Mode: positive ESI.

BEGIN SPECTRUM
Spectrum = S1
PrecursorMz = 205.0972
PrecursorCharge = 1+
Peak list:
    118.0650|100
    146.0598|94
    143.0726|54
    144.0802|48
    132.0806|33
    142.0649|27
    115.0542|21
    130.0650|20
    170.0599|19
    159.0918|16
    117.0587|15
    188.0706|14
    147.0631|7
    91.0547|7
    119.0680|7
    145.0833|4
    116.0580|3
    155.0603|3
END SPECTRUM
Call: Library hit: Tryptophan; C11H12N2O2; [M+H]+; c1(CC(N)C(=O)O)c[nH]c2ccccc12. Compound class: Indoles and derivatives. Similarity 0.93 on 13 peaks. Elutes at 51 s.

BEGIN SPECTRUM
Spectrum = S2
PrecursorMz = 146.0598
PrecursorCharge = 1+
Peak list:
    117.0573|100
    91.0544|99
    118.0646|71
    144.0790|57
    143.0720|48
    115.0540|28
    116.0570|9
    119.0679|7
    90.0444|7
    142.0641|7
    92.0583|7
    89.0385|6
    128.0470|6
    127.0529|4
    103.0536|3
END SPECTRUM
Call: The ion is C9H8NO+. Likely class: Indoles and derivatives. Possibly formed in the source. Elutes at 52 s.

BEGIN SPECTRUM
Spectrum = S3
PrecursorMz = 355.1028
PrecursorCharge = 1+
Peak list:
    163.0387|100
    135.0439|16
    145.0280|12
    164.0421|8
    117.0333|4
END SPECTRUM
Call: [M+H]+ of Chlorogenic Acid (C16H18O9); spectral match. O=C(C=Cc1ccc(O)c(O)c1)OC1CC(O)(C(=O)O)CC(O)C1O The spectrum does not separate it from Cryptochlorogenic acid (O=C(C=Cc1ccc(O)c(O)c1)OC1C(O)CC(O)(C(=O)O)CC1O). Class: Organic oxygen compounds / Organooxygen compounds. Elutes at 54 s.

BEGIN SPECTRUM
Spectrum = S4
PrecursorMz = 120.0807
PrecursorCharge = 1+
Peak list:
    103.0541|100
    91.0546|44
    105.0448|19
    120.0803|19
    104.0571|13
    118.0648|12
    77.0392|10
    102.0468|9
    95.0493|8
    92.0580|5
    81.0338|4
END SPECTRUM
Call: The ion is C8H10N+. Elutes at 29 s.

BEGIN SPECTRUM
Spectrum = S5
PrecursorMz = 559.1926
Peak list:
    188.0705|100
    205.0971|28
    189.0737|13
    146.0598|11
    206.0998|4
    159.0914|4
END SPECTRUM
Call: No confident match or formula. Elutes at 54 s.

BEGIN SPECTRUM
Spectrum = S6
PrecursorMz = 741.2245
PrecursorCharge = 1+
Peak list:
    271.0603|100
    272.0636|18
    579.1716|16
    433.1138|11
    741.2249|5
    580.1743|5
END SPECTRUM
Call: The ion is C33H41O19+. Likely class: Flavonoids. Elutes at 88 s.
Structure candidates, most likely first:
Pelargonidin 3-robinobioside-5-glucoside, CC1OC(OCC2OC(Oc3cc4c(OC5OC(CO)C(O)C(O)C5O)cc(O)cc4[o+]c3-c3ccc(O)cc3)C(O)C(O)C2O)C(O)C(O)C1O as [M]+ 0.15
CC1OC(OC2C(Oc3cc(O)c4c(=O)cc(-c5ccc(OC6OC(CO)C(O)C(O)C6O)cc5)oc4c3)OC(CO)C(O)C2O)C(O)C(O)C1O as [M+H]+ 0.06
CC1OC(OCC2OC(Oc3cc4c(O)cc(OC5OC(CO)C(O)C(O)C5O)cc4[o+]c3-c3ccc(O)cc3)C(O)C(O)C2O)C(O)C(O)C1O as [M]+ 0.03
none of these 0.76

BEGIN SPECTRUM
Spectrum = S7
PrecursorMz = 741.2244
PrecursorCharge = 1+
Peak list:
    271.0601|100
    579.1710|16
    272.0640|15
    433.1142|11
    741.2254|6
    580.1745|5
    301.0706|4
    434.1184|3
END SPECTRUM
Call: The ion is C33H41O19+. Likely class: Flavonoids. Elutes at 79 s.
Structure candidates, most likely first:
Pelargonidin 3-robinobioside-5-glucoside, CC1OC(OCC2OC(Oc3cc4c(OC5OC(CO)C(O)C(O)C5O)cc(O)cc4[o+]c3-c3ccc(O)cc3)C(O)C(O)C2O)C(O)C(O)C1O as [M]+ 0.15
CC1OC(OC2C(Oc3cc(O)c4c(=O)cc(-c5ccc(OC6OC(CO)C(O)C(O)C6O)cc5)oc4c3)OC(CO)C(O)C2O)C(O)C(O)C1O as [M+H]+ 0.06
CC1OC(OCC2OC(Oc3cc4c(O)cc(OC5OC(CO)C(O)C(O)C5O)cc4[o+]c3-c3ccc(O)cc3)C(O)C(O)C2O)C(O)C(O)C1O as [M]+ 0.03
none of these 0.76

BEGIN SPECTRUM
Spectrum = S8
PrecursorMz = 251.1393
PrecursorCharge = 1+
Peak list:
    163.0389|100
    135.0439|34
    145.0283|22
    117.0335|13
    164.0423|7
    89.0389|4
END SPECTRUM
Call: The ion is C13H19N2O3+. Likely class: Cinnamic acids and derivatives. Elutes at 43 s.

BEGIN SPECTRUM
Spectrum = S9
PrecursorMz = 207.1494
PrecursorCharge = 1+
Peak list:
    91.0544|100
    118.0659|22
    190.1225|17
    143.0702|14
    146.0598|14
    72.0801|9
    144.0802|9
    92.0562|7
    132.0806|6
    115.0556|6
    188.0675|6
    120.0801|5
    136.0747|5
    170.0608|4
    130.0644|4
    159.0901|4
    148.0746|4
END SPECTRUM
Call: Ion C12H19N2O+, likely [M+H]+ of C12H18N2O; structure open. Likely class: Benzene and substituted derivatives. Elutes at 67 s.
Structure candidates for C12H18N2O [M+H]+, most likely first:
N-(4-aminobutyl)-2-phenylacetamide, NCCCCNC(=O)Cc1ccccc1 (in silico) 0.21
none of these 0.79

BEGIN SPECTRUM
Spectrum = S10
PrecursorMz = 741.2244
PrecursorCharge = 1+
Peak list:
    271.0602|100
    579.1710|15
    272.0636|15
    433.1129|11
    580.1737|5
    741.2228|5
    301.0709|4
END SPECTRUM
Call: The ion is C33H41O19+. Likely class: Flavonoids. Elutes at 81 s.
Structure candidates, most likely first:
Pelargonidin 3-robinobioside-5-glucoside, CC1OC(OCC2OC(Oc3cc4c(OC5OC(CO)C(O)C(O)C5O)cc(O)cc4[o+]c3-c3ccc(O)cc3)C(O)C(O)C2O)C(O)C(O)C1O as [M]+ 0.15
CC1OC(OC2C(Oc3cc(O)c4c(=O)cc(-c5ccc(OC6OC(CO)C(O)C(O)C6O)cc5)oc4c3)OC(CO)C(O)C2O)C(O)C(O)C1O as [M+H]+ 0.06
CC1OC(OCC2OC(Oc3cc4c(O)cc(OC5OC(CO)C(O)C(O)C5O)cc4[o+]c3-c3ccc(O)cc3)C(O)C(O)C2O)C(O)C(O)C1O as [M]+ 0.03
none of these 0.76

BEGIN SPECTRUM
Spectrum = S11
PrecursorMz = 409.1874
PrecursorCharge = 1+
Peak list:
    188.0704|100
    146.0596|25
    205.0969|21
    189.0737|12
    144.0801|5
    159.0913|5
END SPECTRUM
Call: The ion is C22H25N4O4+. Likely class: Indoles and derivatives. Elutes at 53 s.
Structure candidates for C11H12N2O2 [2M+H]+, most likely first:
Tryptophan, NC(Cc1c[nH]c2ccccc12)C(=O)O 0.30
none of these 0.70

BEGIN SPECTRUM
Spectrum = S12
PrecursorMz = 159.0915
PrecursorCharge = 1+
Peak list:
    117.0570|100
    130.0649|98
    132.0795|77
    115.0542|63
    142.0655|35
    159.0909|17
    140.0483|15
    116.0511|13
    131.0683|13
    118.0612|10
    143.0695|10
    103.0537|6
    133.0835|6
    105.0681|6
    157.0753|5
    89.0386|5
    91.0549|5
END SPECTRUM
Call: Ion C10H11N2+, likely [M+H]+ of C10H10N2; structure open. Likely class: Indoles and derivatives. Elutes at 53 s.
Structure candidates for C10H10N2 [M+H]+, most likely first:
1,2,3,4-tetrahydropyrrolo[2,3-b]indole, c1ccc2c3c([nH]c2c1)NCC3 0.39
3-(aziridin-2-yl)-1H-indole, c1ccc2c(C3CN3)c[nH]c2c1 0.10
2-(1H-indol-3-yl)ethanimine, N=CCc1c[nH]c2ccccc12 0.06
none of these 0.45

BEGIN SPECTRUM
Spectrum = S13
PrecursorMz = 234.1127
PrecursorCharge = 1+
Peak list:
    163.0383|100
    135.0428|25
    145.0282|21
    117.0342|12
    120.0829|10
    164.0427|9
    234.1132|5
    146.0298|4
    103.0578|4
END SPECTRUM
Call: The ion is C13H16NO3+. Likely class: Cinnamic acids and derivatives. Elutes at 46 s.

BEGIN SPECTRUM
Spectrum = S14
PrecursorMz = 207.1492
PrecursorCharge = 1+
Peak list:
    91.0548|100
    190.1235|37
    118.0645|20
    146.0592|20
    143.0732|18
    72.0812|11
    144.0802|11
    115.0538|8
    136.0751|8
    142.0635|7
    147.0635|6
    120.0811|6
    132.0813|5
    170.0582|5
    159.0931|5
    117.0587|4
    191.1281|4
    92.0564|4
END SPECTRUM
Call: Ion C12H19N2O+, likely [M+H]+ of C12H18N2O; structure open. Likely class: Benzene and substituted derivatives. Elutes at 64 s.
Structure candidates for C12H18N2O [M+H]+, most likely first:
N-(4-aminobutyl)-2-phenylacetamide, NCCCCNC(=O)Cc1ccccc1 (in silico) 0.21
none of these 0.79

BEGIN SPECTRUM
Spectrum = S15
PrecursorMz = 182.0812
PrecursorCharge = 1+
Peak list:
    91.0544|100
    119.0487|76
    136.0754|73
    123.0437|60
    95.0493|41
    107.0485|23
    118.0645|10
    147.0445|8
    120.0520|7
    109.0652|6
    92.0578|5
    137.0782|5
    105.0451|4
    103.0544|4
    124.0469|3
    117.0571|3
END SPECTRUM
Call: Level 2: Tyrosine | C9H11NO3 | [M+H]+ | NC(Cc1ccc(O)cc1)C(=O)O. (Carboxylic acids and derivatives). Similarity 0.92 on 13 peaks. Elutes at 21 s.

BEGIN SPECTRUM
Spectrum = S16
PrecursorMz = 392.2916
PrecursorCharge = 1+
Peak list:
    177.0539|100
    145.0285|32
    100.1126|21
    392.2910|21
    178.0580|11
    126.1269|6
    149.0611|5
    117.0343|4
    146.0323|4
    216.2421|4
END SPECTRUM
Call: Ion C22H38N3O3+, likely [M+H]+ of C22H37N3O3; structure open. Elutes at 71 s.
Structure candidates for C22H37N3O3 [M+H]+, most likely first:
COc1cc(C=CC(=O)N(CCCCN(C)C)CCCCN(C)C)ccc1O (in silico) 0.21
none of these 0.79

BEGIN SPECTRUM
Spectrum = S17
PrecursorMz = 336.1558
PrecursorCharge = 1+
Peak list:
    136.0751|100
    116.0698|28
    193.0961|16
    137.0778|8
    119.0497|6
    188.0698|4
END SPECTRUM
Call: Ion C16H22N3O5+, likely [M+H]+ of C16H21N3O5; structure open. Likely class: Carboxylic acids and derivatives. Elutes at 58 s.
Structure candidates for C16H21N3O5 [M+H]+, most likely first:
Gly-Tyr-Pro, NCC(=O)NC(Cc1ccc(O)cc1)C(=O)N1CCCC1C(=O)O 0.43
Tyr-Gly-Pro, NC(Cc1ccc(O)cc1)C(=O)NCC(=O)N1CCCC1C(=O)O 0.05
none of these 0.52

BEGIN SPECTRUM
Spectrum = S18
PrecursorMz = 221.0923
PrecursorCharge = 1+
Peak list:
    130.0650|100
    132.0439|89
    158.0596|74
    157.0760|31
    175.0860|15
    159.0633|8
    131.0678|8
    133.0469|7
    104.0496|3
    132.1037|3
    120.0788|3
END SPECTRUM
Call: Ion C11H13N2O3+, likely [M+H]+ of C11H12N2O3; structure open. Likely class: Indoles and derivatives. Elutes at 33 s.
Structure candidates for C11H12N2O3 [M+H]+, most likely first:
Oxindolylalanine, NC(CC1C(=O)Nc2ccccc21)C(=O)O 0.39
2-amino-3-(3-hydroxyindol-3-yl)propanoic acid, NC(CC1(O)C=Nc2ccccc21)C(=O)O 0.05
2-(3-amino-2-oxo-3,4-dihydro-1H-quinolin-4-yl)acetic acid, NC1C(=O)Nc2ccccc2C1CC(=O)O 0.04
NC1CC2(O)C(O)c3ccccc3N2C1=O (in silico) 0.03
none of these 0.49

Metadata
Species: Solanum tuberosum
Instrument: maXis
Study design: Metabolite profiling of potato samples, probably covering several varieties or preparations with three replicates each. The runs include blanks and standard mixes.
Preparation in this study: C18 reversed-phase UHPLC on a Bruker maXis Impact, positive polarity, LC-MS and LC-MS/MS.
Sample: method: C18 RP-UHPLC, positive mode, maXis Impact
Dataset: Food potato 2018
Tags: Food, potato
Repository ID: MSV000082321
